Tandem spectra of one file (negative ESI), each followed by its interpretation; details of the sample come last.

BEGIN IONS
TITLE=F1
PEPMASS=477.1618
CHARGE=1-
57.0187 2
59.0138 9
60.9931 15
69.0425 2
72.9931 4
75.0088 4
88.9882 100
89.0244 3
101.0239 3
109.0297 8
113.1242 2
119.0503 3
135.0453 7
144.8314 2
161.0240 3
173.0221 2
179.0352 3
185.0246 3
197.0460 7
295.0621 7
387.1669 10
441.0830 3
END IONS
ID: Ion formula C20H29O13-; adduct and structure open. Energy setting: 27.5.
Peaks:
59.0138 C2H3O2-
60.9931 CHO3-
75.0088 C2H3O3-
88.9882 C2HO4-
109.0297 C6H5O2-
135.0453 C8H7O2-
197.0460 C9H9O5-
387.1669 C18H27O9- (loss of C2H2O4)

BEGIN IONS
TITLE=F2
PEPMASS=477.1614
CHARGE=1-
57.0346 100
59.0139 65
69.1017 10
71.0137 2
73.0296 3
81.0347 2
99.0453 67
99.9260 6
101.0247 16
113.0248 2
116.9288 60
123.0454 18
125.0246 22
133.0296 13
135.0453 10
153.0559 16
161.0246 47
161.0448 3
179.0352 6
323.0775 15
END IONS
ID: Ion formula C20H29O13-; adduct and structure open. Energy setting: 27.5.
Peaks:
57.0346 C3H5O-
59.0139 C2H3O2-
99.0453 C5H7O2-
101.0247 C4H5O3-
123.0454 C7H7O2-
125.0246 C6H5O3-
133.0296 C8H5O2-
135.0453 C8H7O2-
153.0559 C8H9O3-
161.0246 C9H5O3-
179.0352 C9H7O4-

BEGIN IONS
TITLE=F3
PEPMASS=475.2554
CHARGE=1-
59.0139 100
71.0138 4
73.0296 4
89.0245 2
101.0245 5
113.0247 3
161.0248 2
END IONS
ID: Ion formula C23H39O10-; adduct and structure open. Energy setting: 27.5.
Peaks:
59.0139 C2H3O2-
73.0296 C3H5O2-
101.0245 C4H5O3-

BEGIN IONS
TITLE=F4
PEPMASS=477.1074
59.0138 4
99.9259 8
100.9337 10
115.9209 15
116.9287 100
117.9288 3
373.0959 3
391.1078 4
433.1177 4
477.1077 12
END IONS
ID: Unassigned. Energy setting: 27.5.

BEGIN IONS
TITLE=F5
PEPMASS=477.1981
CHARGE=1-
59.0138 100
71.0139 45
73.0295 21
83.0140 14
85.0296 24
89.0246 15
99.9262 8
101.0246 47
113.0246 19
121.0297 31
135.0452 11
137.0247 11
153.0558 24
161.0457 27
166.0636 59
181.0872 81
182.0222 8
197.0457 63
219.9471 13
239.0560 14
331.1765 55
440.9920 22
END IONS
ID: Ion formula C21H33O12-; adduct and structure open. Energy setting: 27.5.
Peaks:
59.0138 C2H3O2-
71.0139 C3H3O2-
73.0295 C3H5O2-
83.0140 C4H3O2-
85.0296 C4H5O2-
89.0246 C3H5O3-
101.0246 C4H5O3-
113.0246 C5H5O3-
121.0297 C7H5O2-
135.0452 C8H7O2-
137.0247 C7H5O3-
153.0558 C8H9O3-
161.0457 C6H9O5-
166.0636 C9H10O3-•
181.0872 C10H13O3-
197.0457 C9H9O5-
239.0560 C11H11O6-
331.1765 C16H27O7-

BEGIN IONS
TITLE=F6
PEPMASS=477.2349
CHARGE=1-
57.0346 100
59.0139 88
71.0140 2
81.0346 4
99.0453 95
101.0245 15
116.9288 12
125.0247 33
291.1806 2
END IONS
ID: Ion C22H37O11-, likely [M-H]- of C22H38O11; structure open. Energy setting: 27.5.
Peaks:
57.0346 C3H5O-
59.0139 C2H3O2-
81.0346 C5H5O-
99.0453 C5H7O2-
101.0245 C4H5O3-
125.0247 C6H5O3-

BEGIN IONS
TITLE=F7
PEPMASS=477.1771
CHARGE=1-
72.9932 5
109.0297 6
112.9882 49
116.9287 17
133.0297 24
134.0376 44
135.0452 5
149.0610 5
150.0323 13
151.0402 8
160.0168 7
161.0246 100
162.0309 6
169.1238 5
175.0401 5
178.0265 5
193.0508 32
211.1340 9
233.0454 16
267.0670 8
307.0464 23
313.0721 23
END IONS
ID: Tentative composition C24H29O10-. Energy setting: 27.5.
Peaks:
72.9932 C2HO3-
109.0297 C6H5O2-
112.9882 C4HO4-
133.0297 C8H5O2-
134.0376 C8H6O2-•
135.0452 C8H7O2-
149.0610 C9H9O2-
150.0323 C8H6O3-•
151.0402 C8H7O3-
161.0246 C9H5O3-
169.1238 C10H17O2-
175.0401 C10H7O3-
193.0508 C10H9O4-
211.1340 C12H19O3-
233.0454 C12H9O5-
267.0670 C16H11O4-
307.0464 C14H11O8-
313.0721 C17H13O6-

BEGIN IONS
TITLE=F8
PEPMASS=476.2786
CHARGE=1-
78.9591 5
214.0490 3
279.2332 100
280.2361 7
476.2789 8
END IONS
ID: Lipid: LPE 18:2 (C23H44NO7P, [M-H]-). Double-bond position and branching are not determined. Energy setting: 27.5.
Peaks:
78.9591 O3P-
279.2332 C18H31O2-
476.2789 C23H43NO7P- precursor

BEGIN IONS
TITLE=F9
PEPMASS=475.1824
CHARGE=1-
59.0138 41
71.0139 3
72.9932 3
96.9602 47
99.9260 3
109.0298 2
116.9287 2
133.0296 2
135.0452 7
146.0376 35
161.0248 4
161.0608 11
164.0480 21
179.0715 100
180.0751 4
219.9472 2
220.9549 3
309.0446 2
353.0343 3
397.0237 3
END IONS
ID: Ion formula C21H31O12-; adduct and structure open. Energy setting: 27.5.
Ranked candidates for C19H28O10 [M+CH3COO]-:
COc1cc(C=CCO)ccc1OC(CO)COC1OC(CO)C(O)C(O)C1O 24%
COc1cc(C=CCOC(CO)COC2OC(CO)C(O)C(O)C2O)ccc1O 4%
other 72%
Peaks:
59.0138 C2H3O2-
135.0452 C8H7O2-
146.0376 C9H6O2-•
161.0248 C9H5O3-
161.0608 C10H9O2-
164.0480 C9H8O3-•
179.0715 C10H11O3-

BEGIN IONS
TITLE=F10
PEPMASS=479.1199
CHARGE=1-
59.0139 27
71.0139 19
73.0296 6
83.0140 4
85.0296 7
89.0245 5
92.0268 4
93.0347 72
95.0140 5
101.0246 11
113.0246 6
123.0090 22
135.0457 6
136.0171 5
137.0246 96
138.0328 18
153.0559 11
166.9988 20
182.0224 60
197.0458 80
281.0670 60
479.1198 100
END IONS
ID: Ion formula C22H23O12-; adduct and structure open. Energy setting: 27.5.
Peaks:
59.0139 C2H3O2-
71.0139 C3H3O2-
73.0296 C3H5O2-
83.0140 C4H3O2-
85.0296 C4H5O2-
89.0245 C3H5O3-
93.0347 C6H5O-
95.0140 C5H3O2-
101.0246 C4H5O3-
113.0246 C5H5O3-
135.0457 C8H7O2-
137.0246 C7H5O3-
138.0328 C7H6O3-•
153.0559 C8H9O3-
182.0224 C8H6O5-•
197.0458 C9H9O5-
281.0670 C13H13O7-
479.1198 C22H23O12- precursor

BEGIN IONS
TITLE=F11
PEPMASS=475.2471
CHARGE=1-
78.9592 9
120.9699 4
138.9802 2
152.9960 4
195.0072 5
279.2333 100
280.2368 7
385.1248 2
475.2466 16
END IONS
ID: Lipid PA 20:2 (C23H41O8P, [M-H]-); chains and positions are not fixed. Energy setting: 27.5.
Peaks:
78.9592 O3P-
195.0072 C5H8O6P-
279.2333 C18H31O2-
475.2466 C23H40O8P- precursor

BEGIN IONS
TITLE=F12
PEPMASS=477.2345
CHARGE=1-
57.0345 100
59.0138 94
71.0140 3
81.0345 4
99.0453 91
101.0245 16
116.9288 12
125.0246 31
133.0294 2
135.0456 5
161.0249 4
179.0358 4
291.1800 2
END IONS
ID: Ion formula C22H37O11-; adduct and structure open. Energy setting: 27.5.
Peaks:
57.0345 C3H5O-
59.0138 C2H3O2-
99.0453 C5H7O2-
101.0245 C4H5O3-
125.0246 C6H5O3-
135.0456 C8H7O2-
161.0249 C9H5O3-

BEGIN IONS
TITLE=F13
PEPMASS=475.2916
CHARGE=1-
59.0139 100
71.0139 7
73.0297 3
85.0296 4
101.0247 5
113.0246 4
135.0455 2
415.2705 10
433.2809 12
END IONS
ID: Ion formula C24H43O9-; adduct and structure open. Energy setting: 27.5.
Peaks:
59.0139 C2H3O2-
71.0139 C3H3O2-
85.0296 C4H5O2-
101.0247 C4H5O3-
113.0246 C5H5O3-
415.2705 C22H39O7- (loss of C2H4O2)
433.2809 C22H41O8- (loss of C2H2O)

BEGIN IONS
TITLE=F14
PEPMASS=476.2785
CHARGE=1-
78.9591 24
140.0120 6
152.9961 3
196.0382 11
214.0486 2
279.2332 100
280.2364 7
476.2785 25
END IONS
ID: Fragments are those of a lysophosphatidylethanolamine. Mass fits LPE 18:2, C23H44NO7P, as [M-H]-. Energy setting: 27.5.
Peaks:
78.9591 O3P-
140.0120 C2H7NO4P-
196.0382 C5H11NO5P-
279.2332 C18H31O2-
476.2785 C23H43NO7P- precursor

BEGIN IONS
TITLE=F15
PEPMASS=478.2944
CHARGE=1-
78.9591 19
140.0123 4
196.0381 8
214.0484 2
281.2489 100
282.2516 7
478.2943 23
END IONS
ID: lysophosphatidylethanolamine; LPE 18:1; C23H46NO7P; [M-H]-. Double-bond position and branching are not determined. Energy setting: 27.5.
Peaks:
78.9591 O3P-
140.0123 C2H7NO4P-
196.0381 C5H11NO5P-
281.2489 C18H33O2-
478.2943 C23H45NO7P- precursor

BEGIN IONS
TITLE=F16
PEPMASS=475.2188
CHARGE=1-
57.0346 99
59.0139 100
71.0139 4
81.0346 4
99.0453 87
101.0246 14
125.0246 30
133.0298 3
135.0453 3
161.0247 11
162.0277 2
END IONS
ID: Ion formula C22H35O11-; adduct and structure open. Energy setting: 27.5.
Peaks:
57.0346 C3H5O-
59.0139 C2H3O2-
71.0139 C3H3O2-
99.0453 C5H7O2-
101.0246 C4H5O3-
125.0246 C6H5O3-
161.0247 C9H5O3-

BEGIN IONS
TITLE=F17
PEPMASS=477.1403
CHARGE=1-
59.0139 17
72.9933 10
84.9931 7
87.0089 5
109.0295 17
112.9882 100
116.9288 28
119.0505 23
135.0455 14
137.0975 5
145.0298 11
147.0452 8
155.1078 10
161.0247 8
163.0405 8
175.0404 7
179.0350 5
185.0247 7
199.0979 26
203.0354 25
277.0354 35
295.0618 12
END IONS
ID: Tentative composition C23H25O11-. Energy setting: 27.5.
Peaks:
59.0139 C2H3O2-
72.9933 C2HO3-
84.9931 C3HO3-
87.0089 C3H3O3-
109.0295 C6H5O2-
112.9882 C4HO4-
119.0505 C8H7O-
135.0455 C8H7O2-
137.0975 C9H13O-
145.0298 C9H5O2-
147.0452 C9H7O2-
155.1078 C9H15O2-
161.0247 C9H5O3-
163.0405 C9H7O3-
175.0404 C10H7O3-
179.0350 C9H7O4-
199.0979 C10H15O4-
203.0354 C11H7O4-
277.0354 C13H9O7-
295.0618 C17H11O5-

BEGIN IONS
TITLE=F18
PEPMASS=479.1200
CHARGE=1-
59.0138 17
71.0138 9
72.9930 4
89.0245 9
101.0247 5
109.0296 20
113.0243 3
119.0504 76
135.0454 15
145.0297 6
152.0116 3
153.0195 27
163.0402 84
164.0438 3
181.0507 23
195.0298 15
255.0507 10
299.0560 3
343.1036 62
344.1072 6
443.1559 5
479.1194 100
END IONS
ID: Ion C22H23O12-, likely [M-H]- of C22H24O12; structure open. Energy setting: 27.5.
Peaks:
59.0138 C2H3O2-
71.0138 C3H3O2-
72.9930 C2HO3-
89.0245 C3H5O3-
101.0247 C4H5O3-
109.0296 C6H5O2-
119.0504 C8H7O-
135.0454 C8H7O2-
145.0297 C9H5O2-
153.0195 C7H5O4-
163.0402 C9H7O3-
181.0507 C9H9O4-
195.0298 C9H7O5-
255.0507 C11H11O7-
343.1036 C15H19O9-
479.1194 C22H23O12- precursor

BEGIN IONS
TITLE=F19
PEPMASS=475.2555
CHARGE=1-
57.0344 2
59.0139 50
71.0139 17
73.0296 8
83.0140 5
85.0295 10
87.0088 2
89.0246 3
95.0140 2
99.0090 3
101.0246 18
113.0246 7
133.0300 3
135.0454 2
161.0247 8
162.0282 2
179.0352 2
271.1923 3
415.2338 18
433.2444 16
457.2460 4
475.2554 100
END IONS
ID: Level 3: related to the [M+CH3COO]- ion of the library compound, CC(O)C=CC1C(C)C(OC2OC(CO)C(O)C(O)C2O)C(O)CC1(C)C, with +C2H2 (+26.0157 Da). (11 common, 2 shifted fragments) So [M+CH3COO]- of C21H36O8. The link is tentative. Energy setting: 27.5.
Peaks:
59.0139 C2H3O2-
71.0139 C3H3O2-
73.0296 C3H5O2-
83.0140 C4H3O2-
85.0295 C4H5O2-
89.0246 C3H5O3-
99.0090 C4H3O3-
101.0246 C4H5O3-
113.0246 C5H5O3-
415.2338 C21H35O8- (loss of C2H4O2)
475.2554 C23H39O10- precursor

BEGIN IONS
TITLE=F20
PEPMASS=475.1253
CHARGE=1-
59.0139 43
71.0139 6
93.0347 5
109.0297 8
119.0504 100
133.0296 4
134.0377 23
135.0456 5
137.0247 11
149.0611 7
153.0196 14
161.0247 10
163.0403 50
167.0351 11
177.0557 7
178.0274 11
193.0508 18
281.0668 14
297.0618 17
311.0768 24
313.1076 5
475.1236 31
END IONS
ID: Ion formula C23H23O11-; adduct and structure open. Energy setting: 27.5.
Peaks:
59.0139 C2H3O2-
71.0139 C3H3O2-
93.0347 C6H5O-
109.0297 C6H5O2-
119.0504 C8H7O-
133.0296 C8H5O2-
134.0377 C8H6O2-•
135.0456 C8H7O2-
137.0247 C7H5O3-
149.0611 C9H9O2-
153.0196 C7H5O4-
161.0247 C9H5O3-
163.0403 C9H7O3-
167.0351 C8H7O4-
177.0557 C10H9O3-
178.0274 C9H6O4-•
193.0508 C10H9O4-
281.0668 C13H13O7-
297.0618 C13H13O8-
311.0768 C14H15O8-
313.1076 C18H17O5-
475.1236 C23H23O11- precursor
